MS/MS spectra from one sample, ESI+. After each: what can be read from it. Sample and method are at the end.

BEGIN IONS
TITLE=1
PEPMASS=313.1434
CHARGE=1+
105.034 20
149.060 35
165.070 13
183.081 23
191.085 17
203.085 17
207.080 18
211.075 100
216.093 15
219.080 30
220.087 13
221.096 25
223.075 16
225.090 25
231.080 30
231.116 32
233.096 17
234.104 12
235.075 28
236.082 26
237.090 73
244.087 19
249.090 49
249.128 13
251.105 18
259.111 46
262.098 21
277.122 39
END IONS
C19H21O4+; most likely C19H20O4 as [M+H]+. No structure assigned. Observed at 198 s.
Fragment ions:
m/z 277.122 C19H17O2+
m/z 262.098 C18H14O2+•
m/z 259.111 C19H15O+
m/z 249.128 C18H17O+
m/z 249.090 C17H13O2+
m/z 237.090 C16H13O2+
m/z 235.075 C16H11O2+
m/z 234.104 C17H14O+•
m/z 233.096 C17H13O+
m/z 231.080 C17H11O+
m/z 225.090 C15H13O2+
m/z 223.075 C15H11O2+
m/z 221.096 C16H13O+
m/z 219.080 C16H11O+
m/z 216.093 C17H12+•
m/z 211.075 C14H11O2+
m/z 207.080 C15H11O+
m/z 203.085 C16H11+
m/z 191.085 C15H11+
m/z 183.081 C13H11O+
m/z 165.070 C13H9+
m/z 149.060 C9H9O2+
m/z 105.034 C7H5O+
Structure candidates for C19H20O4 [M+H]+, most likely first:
O=C1CCc2ccc(O)c(c2)-c2cc(ccc2O)CCC(O)C1 (0.06)
O=C1CCCCc2ccc(O)c(c2)-c2cc(ccc2O)CC1O (0.05)
not listed (0.89)

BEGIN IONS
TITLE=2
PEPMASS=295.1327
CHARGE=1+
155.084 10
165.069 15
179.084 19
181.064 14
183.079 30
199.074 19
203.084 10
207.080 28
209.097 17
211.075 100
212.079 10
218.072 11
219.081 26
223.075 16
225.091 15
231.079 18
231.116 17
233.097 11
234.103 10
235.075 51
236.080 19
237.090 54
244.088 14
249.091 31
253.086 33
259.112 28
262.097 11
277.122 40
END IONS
Composition C19H19O3+; not identified further. Observed at 198 s.
Fragment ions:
m/z 277.122 C19H17O2+
m/z 259.112 C19H15O+
m/z 253.086 C16H13O3+
m/z 249.091 C17H13O2+
m/z 244.088 C18H12O+•
m/z 237.090 C16H13O2+
m/z 235.075 C16H11O2+
m/z 234.103 C17H14O+•
m/z 233.097 C17H13O+
m/z 231.116 C18H15+
m/z 225.091 C15H13O2+
m/z 223.075 C15H11O2+
m/z 219.081 C16H11O+
m/z 218.072 C16H10O+•
m/z 211.075 C14H11O2+
m/z 207.080 C15H11O+
m/z 199.074 C13H11O2+
m/z 181.064 C13H9O+
m/z 165.069 C13H9+

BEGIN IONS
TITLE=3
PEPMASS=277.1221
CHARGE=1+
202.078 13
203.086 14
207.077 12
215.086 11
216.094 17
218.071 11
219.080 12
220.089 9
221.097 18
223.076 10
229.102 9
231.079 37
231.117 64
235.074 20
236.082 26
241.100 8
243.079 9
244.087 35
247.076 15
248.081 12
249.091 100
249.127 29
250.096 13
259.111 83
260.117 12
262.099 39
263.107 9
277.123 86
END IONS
Composition C19H17O2+; not identified further. Observed at 198 s.
Fragment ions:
m/z 277.123 C19H17O2+ precursor
m/z 263.107 C18H15O2+
m/z 262.099 C18H14O2+•
m/z 259.111 C19H15O+
m/z 249.127 C18H17O+
m/z 249.091 C17H13O2+
m/z 247.076 C17H11O2+
m/z 236.082 C16H12O2+•
m/z 235.074 C16H11O2+
m/z 231.117 C18H15+
m/z 231.079 C17H11O+
m/z 229.102 C18H13+
m/z 223.076 C15H11O2+
m/z 221.097 C16H13O+
m/z 219.080 C16H11O+
m/z 216.094 C17H12+•
m/z 215.086 C17H11+
m/z 203.086 C16H11+
m/z 202.078 C16H10+•

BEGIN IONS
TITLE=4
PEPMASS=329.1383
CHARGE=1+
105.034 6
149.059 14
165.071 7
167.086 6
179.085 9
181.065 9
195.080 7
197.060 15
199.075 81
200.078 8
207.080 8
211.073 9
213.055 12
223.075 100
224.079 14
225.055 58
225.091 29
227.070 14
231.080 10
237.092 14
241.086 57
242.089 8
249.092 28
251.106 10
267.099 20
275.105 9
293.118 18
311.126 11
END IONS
Composition C19H21O5+; not identified further. Observed at 206 s.
Fragment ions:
m/z 293.118 C19H17O3+
m/z 251.106 C17H15O2+
m/z 249.092 C17H13O2+
m/z 241.086 C15H13O3+
m/z 237.092 C16H13O2+
m/z 231.080 C17H11O+
m/z 227.070 C14H11O3+
m/z 225.091 C15H13O2+
m/z 225.055 C14H9O3+
m/z 223.075 C15H11O2+
m/z 213.055 C13H9O3+
m/z 207.080 C15H11O+
m/z 199.075 C13H11O2+
m/z 197.060 C13H9O2+
m/z 195.080 C14H11O+
m/z 181.065 C13H9O+
m/z 179.085 C14H11+
m/z 167.086 C13H11+
m/z 149.059 C9H9O2+
m/z 105.034 C7H5O+

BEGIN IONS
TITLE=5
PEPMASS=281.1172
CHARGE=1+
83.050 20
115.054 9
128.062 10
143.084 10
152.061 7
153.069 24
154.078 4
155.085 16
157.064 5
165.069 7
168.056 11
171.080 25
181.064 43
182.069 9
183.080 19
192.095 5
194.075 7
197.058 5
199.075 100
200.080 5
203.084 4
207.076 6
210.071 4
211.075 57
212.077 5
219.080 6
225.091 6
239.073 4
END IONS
Composition C18H17O3+; not identified further. Observed at 210 s.
Fragment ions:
m/z 225.091 C15H13O2+
m/z 219.080 C16H11O+
m/z 211.075 C14H11O2+
m/z 199.075 C13H11O2+
m/z 183.080 C13H11O+
m/z 181.064 C13H9O+
m/z 171.080 C12H11O+
m/z 165.069 C13H9+
m/z 157.064 C11H9O+
m/z 155.085 C12H11+
m/z 128.062 C10H8+•
m/z 115.054 C9H7+
m/z 83.050 C5H7O+

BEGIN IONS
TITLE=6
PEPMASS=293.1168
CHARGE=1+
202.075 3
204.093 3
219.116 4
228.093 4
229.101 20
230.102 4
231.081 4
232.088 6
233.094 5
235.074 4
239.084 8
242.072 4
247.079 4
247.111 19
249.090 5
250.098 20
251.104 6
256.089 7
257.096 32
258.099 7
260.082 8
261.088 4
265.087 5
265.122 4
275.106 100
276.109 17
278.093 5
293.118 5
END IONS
Composition C19H17O3+; not identified further. Observed at 216 s.
Fragment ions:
m/z 293.118 C19H17O3+ precursor
m/z 275.106 C19H15O2+
m/z 265.122 C18H17O2+
m/z 265.087 C17H13O3+
m/z 257.096 C19H13O+
m/z 250.098 C17H14O2+•
m/z 247.111 C18H15O+
m/z 231.081 C17H11O+
m/z 229.101 C18H13+

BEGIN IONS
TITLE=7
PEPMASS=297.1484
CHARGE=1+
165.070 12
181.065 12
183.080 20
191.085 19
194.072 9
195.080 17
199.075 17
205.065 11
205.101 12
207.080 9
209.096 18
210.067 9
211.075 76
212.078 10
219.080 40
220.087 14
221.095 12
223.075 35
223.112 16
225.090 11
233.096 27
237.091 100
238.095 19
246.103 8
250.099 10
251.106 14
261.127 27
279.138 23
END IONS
Composition C19H21O3+; not identified further. Observed at 219 s.
Fragment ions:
m/z 279.138 C19H19O2+
m/z 261.127 C19H17O+
m/z 251.106 C17H15O2+
m/z 250.099 C17H14O2+•
m/z 237.091 C16H13O2+
m/z 233.096 C17H13O+
m/z 225.090 C15H13O2+
m/z 223.112 C16H15O+
m/z 223.075 C15H11O2+
m/z 219.080 C16H11O+
m/z 211.075 C14H11O2+
m/z 209.096 C15H13O+
m/z 207.080 C15H11O+
m/z 205.101 C16H13+
m/z 199.075 C13H11O2+
m/z 195.080 C14H11O+
m/z 191.085 C15H11+
m/z 183.080 C13H11O+
m/z 181.065 C13H9O+
m/z 165.070 C13H9+

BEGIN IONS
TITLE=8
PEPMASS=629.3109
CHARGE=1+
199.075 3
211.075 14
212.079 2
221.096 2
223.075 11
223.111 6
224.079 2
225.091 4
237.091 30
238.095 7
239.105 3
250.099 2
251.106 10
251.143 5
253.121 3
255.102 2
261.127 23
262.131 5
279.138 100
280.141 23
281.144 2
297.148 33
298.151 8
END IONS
Composition C38H45O8+; not identified further. Observed at 219 s.
Fragment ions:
m/z 297.148 C19H21O3+
m/z 279.138 C19H19O2+
m/z 261.127 C19H17O+
m/z 251.143 C18H19O+
m/z 251.106 C17H15O2+
m/z 237.091 C16H13O2+
m/z 225.091 C15H13O2+
m/z 223.111 C16H15O+
m/z 223.075 C15H11O2+
m/z 211.075 C14H11O2+

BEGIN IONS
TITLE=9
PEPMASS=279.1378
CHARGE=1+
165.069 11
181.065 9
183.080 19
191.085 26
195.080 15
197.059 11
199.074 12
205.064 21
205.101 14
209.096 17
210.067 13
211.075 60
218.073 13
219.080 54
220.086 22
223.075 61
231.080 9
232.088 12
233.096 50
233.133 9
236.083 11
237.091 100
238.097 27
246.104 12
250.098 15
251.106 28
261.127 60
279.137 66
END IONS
Composition C19H19O2+; not identified further. Observed at 219 s.
Fragment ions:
m/z 279.137 C19H19O2+ precursor
m/z 261.127 C19H17O+
m/z 246.104 C18H14O+•
m/z 237.091 C16H13O2+
m/z 236.083 C16H12O2+•
m/z 233.133 C18H17+
m/z 233.096 C17H13O+
m/z 232.088 C17H12O+•
m/z 231.080 C17H11O+
m/z 223.075 C15H11O2+
m/z 219.080 C16H11O+
m/z 218.073 C16H10O+•
m/z 211.075 C14H11O2+
m/z 210.067 C14H10O2+•
m/z 209.096 C15H13O+
m/z 205.101 C16H13+
m/z 205.064 C15H9O+
m/z 197.059 C13H9O2+
m/z 195.080 C14H11O+
m/z 191.085 C15H11+
m/z 183.080 C13H11O+
m/z 181.065 C13H9O+
m/z 165.069 C13H9+

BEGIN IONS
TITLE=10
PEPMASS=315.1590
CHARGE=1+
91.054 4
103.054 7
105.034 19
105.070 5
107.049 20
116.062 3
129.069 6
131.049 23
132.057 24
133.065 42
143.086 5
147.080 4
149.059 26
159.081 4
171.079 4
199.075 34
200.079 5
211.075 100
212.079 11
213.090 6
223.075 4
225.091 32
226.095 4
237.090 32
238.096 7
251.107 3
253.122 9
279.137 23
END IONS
Composition C19H23O4+; not identified further. Observed at 225 s.
Fragment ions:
m/z 279.137 C19H19O2+
m/z 253.122 C17H17O2+
m/z 237.090 C16H13O2+
m/z 225.091 C15H13O2+
m/z 211.075 C14H11O2+
m/z 199.075 C13H11O2+
m/z 149.059 C9H9O2+
m/z 143.086 C11H11+
m/z 133.065 C9H9O+
m/z 132.057 C9H8O+•
m/z 131.049 C9H7O+
m/z 129.069 C10H9+
m/z 107.049 C7H7O+
m/z 105.070 C8H9+
m/z 105.034 C7H5O+
m/z 103.054 C8H7+

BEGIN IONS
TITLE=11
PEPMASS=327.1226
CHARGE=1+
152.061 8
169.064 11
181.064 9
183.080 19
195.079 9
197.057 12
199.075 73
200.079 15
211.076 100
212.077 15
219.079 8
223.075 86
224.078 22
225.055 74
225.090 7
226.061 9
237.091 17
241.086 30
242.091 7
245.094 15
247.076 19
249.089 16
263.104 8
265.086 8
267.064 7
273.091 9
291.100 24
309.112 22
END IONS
Composition C19H19O5+; not identified further. Observed at 230 s.
Fragment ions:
m/z 309.112 C19H17O4+
m/z 273.091 C19H13O2+
m/z 265.086 C17H13O3+
m/z 247.076 C17H11O2+
m/z 241.086 C15H13O3+
m/z 237.091 C16H13O2+
m/z 225.055 C14H9O3+
m/z 223.075 C15H11O2+
m/z 211.076 C14H11O2+
m/z 199.075 C13H11O2+
m/z 195.079 C14H11O+
m/z 183.080 C13H11O+
m/z 181.064 C13H9O+

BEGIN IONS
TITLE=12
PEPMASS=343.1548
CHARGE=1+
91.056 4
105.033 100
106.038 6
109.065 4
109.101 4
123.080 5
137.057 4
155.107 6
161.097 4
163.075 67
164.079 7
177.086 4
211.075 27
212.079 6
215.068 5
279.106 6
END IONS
Composition C20H23O5+; not identified further. Observed at 241 s.
Fragment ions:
m/z 211.075 C14H11O2+
m/z 163.075 C10H11O2+
m/z 161.097 C11H13O+
m/z 155.107 C9H15O2+
m/z 123.080 C8H11O+
m/z 105.033 C7H5O+
Structure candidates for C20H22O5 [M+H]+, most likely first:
Di(propylene glycol) dibenzoate, CC(COCC(C)OC(=O)c1ccccc1)OC(=O)c1ccccc1 (0.30)
2-(2-benzoyloxypropoxy)propyl benzoate, CC(COC(=O)c1ccccc1)OCC(C)OC(=O)c1ccccc1 (0.22)
3-(3-benzoyloxypropoxy)propyl benzoate, O=C(OCCCOCCCOC(=O)c1ccccc1)c1ccccc1 (0.12)
2-(1-benzoyloxypropan-2-yloxy)propyl benzoate, CC(COC(=O)c1ccccc1)OC(C)COC(=O)c1ccccc1 (0.06)
not listed (0.30)

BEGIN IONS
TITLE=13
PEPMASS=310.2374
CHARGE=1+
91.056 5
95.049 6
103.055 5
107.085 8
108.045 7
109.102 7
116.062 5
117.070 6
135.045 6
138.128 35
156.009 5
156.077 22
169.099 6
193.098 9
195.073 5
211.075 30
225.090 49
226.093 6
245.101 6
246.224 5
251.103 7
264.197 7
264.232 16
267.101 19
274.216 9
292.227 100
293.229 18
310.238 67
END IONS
Composition C18H32NO3+; not identified further. Observed at 242 s.
Fragment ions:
m/z 310.238 C18H32NO3+ precursor
m/z 292.227 C18H30NO2+
m/z 274.216 C18H28NO+
m/z 264.232 C17H30NO+
m/z 138.128 C9H16N+
m/z 135.045 C8H7O2+
m/z 117.070 C9H9+
m/z 109.102 C8H13+
m/z 108.045 C6H6NO+
m/z 107.085 C8H11+
m/z 103.055 C8H7+
m/z 95.049 C6H7O+

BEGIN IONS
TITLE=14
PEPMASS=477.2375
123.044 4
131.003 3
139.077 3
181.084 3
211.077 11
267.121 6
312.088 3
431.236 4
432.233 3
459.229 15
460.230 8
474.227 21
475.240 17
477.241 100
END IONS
No confident match or formula. Observed at 244 s.

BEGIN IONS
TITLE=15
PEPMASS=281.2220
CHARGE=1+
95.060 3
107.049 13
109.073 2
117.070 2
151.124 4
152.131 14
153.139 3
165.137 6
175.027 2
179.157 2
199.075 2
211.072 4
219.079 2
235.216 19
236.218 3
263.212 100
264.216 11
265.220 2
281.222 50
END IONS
C16H29N2O2+; most likely C16H28N2O2 as [M+H]+. No structure assigned. Observed at 245 s.
Fragment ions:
m/z 281.222 C16H29N2O2+ precursor
m/z 263.212 C16H27N2O+
m/z 235.216 C15H27N2+
m/z 107.049 C7H7O+

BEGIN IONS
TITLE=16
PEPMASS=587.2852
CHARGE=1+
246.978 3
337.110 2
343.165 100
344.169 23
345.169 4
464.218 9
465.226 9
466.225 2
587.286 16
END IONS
C33H39N4O6+; most likely C33H38N4O6 as [M+H]+. No structure assigned. Likely class: Tetrapyrroles and derivatives. Observed at 245 s.
Fragment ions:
m/z 587.286 C33H39N4O6+ precursor
m/z 465.226 C28H33O6+
m/z 464.218 C26H30N3O5+
m/z 343.165 C19H23N2O4+
Structure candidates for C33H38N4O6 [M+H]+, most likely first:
C=CC1=C(C)C(Cc2[nH]c(C=C3N=C(CC4NC(=O)C(C)=C4C=C)C(C)=C3CCC(=O)O)c(CCC(=O)O)c2C)NC1=O (in silico) (0.13)
not listed (0.87)

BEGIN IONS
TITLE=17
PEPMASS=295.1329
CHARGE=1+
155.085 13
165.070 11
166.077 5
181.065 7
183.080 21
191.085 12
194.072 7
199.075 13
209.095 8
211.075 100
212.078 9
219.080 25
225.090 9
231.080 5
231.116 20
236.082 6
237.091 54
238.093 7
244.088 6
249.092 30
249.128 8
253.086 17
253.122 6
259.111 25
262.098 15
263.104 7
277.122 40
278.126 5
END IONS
Composition C19H19O3+; not identified further. Observed at 250 s.
Fragment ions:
m/z 277.122 C19H17O2+
m/z 262.098 C18H14O2+•
m/z 259.111 C19H15O+
m/z 253.122 C17H17O2+
m/z 253.086 C16H13O3+
m/z 249.128 C18H17O+
m/z 249.092 C17H13O2+
m/z 237.091 C16H13O2+
m/z 231.116 C18H15+
m/z 231.080 C17H11O+
m/z 225.090 C15H13O2+
m/z 219.080 C16H11O+
m/z 211.075 C14H11O2+
m/z 209.095 C15H13O+
m/z 199.075 C13H11O2+
m/z 191.085 C15H11+
m/z 183.080 C13H11O+
m/z 181.065 C13H9O+
m/z 165.070 C13H9+
m/z 155.085 C12H11+

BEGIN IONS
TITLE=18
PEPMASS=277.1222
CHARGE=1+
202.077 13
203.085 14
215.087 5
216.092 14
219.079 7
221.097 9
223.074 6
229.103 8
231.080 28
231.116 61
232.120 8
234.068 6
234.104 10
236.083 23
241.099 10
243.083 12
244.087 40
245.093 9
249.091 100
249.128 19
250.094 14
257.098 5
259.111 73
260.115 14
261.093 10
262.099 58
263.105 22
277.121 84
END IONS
Composition C19H17O2+; not identified further. Observed at 250 s.
Fragment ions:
m/z 277.121 C19H17O2+ precursor
m/z 262.099 C18H14O2+•
m/z 259.111 C19H15O+
m/z 249.128 C18H17O+
m/z 249.091 C17H13O2+
m/z 244.087 C18H12O+•
m/z 236.083 C16H12O2+•
m/z 231.116 C18H15+
m/z 231.080 C17H11O+
m/z 221.097 C16H13O+
m/z 216.092 C17H12+•
m/z 203.085 C16H11+
m/z 202.077 C16H10+•

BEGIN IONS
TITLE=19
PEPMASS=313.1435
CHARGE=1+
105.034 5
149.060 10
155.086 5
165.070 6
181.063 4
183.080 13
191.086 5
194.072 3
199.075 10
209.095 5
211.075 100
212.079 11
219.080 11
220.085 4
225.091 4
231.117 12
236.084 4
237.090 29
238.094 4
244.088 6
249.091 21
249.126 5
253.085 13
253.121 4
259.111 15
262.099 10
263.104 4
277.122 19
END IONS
Composition C19H21O4+; not identified further. Observed at 250 s.
Fragment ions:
m/z 277.122 C19H17O2+
m/z 259.111 C19H15O+
m/z 253.085 C16H13O3+
m/z 249.091 C17H13O2+
m/z 237.090 C16H13O2+
m/z 231.117 C18H15+
m/z 225.091 C15H13O2+
m/z 219.080 C16H11O+
m/z 211.075 C14H11O2+
m/z 209.095 C15H13O+
m/z 199.075 C13H11O2+
m/z 191.086 C15H11+
m/z 183.080 C13H11O+
m/z 165.070 C13H9+
m/z 155.086 C12H11+
m/z 149.060 C9H9O2+
m/z 105.034 C7H5O+

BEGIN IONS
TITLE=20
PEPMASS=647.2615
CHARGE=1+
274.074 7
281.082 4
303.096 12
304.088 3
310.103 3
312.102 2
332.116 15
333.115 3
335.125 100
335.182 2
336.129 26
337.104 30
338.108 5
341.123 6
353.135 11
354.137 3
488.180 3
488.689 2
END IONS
Composition C38H40NaO8+; not identified further. Observed at 251 s.
Fragment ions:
m/z 341.123 C16H21O8+
m/z 337.104 C18H18NaO5+
m/z 335.125 C19H20NaO4+

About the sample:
Source: Homo sapiens
Acquired on: maXis
Method: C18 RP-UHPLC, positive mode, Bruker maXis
Clinical group: preterm infant
Material: infant stool
Project: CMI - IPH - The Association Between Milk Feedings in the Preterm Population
